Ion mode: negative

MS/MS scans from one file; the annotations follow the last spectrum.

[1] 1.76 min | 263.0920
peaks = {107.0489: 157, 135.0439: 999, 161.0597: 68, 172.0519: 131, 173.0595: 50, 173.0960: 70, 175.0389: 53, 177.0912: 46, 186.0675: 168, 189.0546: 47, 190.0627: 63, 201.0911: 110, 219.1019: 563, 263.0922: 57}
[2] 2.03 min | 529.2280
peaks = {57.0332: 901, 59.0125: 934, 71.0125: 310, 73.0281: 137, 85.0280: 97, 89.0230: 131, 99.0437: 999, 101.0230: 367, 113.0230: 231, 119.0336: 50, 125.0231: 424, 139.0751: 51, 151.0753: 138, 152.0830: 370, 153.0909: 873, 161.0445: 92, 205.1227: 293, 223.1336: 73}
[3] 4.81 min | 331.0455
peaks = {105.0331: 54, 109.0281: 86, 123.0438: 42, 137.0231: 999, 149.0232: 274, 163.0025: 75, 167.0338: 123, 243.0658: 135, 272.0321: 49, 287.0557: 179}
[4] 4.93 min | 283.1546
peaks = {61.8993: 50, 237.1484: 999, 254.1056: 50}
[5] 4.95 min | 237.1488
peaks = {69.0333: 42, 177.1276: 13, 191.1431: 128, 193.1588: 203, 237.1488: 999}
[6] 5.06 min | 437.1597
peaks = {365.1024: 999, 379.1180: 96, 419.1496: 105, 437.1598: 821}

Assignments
1 (263.0920): Likely formula C14H16O5 ([M-H]-, ion C14H15O5-).
Ranked candidates for C14H16O5 [M-H]-: CCC1(C)C(=O)C=C2C(=COC(C(=O)O)=C2C)C1O, p=45% | other, p=55%
Annotated peaks: 263.0922: C14H15O5- (precursor) | 219.1019: C13H15O3- (loss of CO2) | 201.0911: C13H13O2- (loss of CH2O3) | 189.0546: C11H9O3- (loss of C3H6O2) | 186.0675: C12H10O2-• | 177.0912: C11H13O2- (loss of C3H2O3) | 175.0389: C10H7O3- (loss of C4H8O2) | 173.0960: C12H13O- (loss of C2H2O4) | 173.0595: C11H9O2- (loss of C3H6O3) | 172.0519: C11H8O2-• | 161.0597: C10H9O2- (loss of C4H6O3) | 135.0439: C8H7O2- (loss of C6H8O3) | 107.0489: C7H7O- (loss of C7H8O4)
2 (529.2280): Likely formula C25H38O12 ([M-H]-, ion C25H37O12-). Estimated probability 0.96.
Ranked candidates for C25H38O12 [M-H]-: CC1=CC(=O)CC(C)(C)C1(O)C=CC(C)OC1OC(COC(=O)CC(C)(O)CC(=O)O)C(O)C(O)C1O, p=15% | CC1=CC(=O)CC(C)(C)C1(O)C=CC(C)OC1OC(CO)C(O)C(OC(=O)CC(C)(O)CC(=O)O)C1O (in silico), p=5% | other, p=80%
Annotated peaks: 223.1336: C13H19O3- | 205.1227: C13H17O2- | 161.0445: C6H9O5- | 153.0909: C9H13O2- | 152.0830: C9H12O2-• | 151.0753: C9H11O2- | 139.0751: C8H11O2- | 125.0231: C6H5O3- | 119.0336: C4H7O4- | 113.0230: C5H5O3- | 101.0230: C4H5O3- | 99.0437: C5H7O2-
3 (331.0455): Likely formula C16H12O8 ([M-H]-, ion C16H11O8-).
Ranked candidates for C16H12O8 [M-H]-: Cc1cc(O)c(O)c2c1C(=O)Oc1cc(O)c(C(=O)O)c(C)c1O2 (in silico), p=19% | other, p=81%
Annotated peaks: 287.0557: C15H11O6- (loss of CO2) | 243.0658: C14H11O4- (loss of C2O4) | 167.0338: C8H7O4- (loss of C8H4O4) | 149.0232: C8H5O3- (loss of C8H6O5) | 137.0231: C7H5O3- (loss of C9H6O5) | 109.0281: C6H5O2- | 105.0331: C7H5O-
4 (283.1546): Composition C15H23O5-; not identified further.
Annotated peaks: 237.1484: C14H21O3- (loss of CH2O2)
5 (237.1488): Composition C14H21O3-; not identified further. Estimated probability 1.00.
Annotated peaks: 237.1488: C14H21O3- (precursor) | 193.1588: C13H21O- (loss of CO2) | 191.1431: C13H19O- (loss of CH2O2) | 177.1276: C12H17O- (loss of C2H4O2) | 69.0333: C4H5O- (loss of C10H16O2)
6 (437.1597): Likely formula C25H26O7 ([M-H]-, ion C25H25O7-). Likely class: Isoflavonoids.
Ranked candidates for C25H26O7 [M-H]-: CC(C)=CCc1c2c(c3occ(-c4ccc(O)c(O)c4)c(=O)c3c1O)CC(O)C(C)(C)O2, p=18% | millewanin G, C=C(C)C(O)Cc1c(O)c(CC=C(C)C)c2occ(-c3ccc(O)c(O)c3)c(=O)c2c1O, p=3% | other, p=79%
Annotated peaks: 437.1598: C25H25O7- (precursor) | 419.1496: C25H23O6- (loss of H2O) | 379.1180: C22H19O6- (loss of C3H6O) | 365.1024: C21H17O6- (loss of C4H8O)
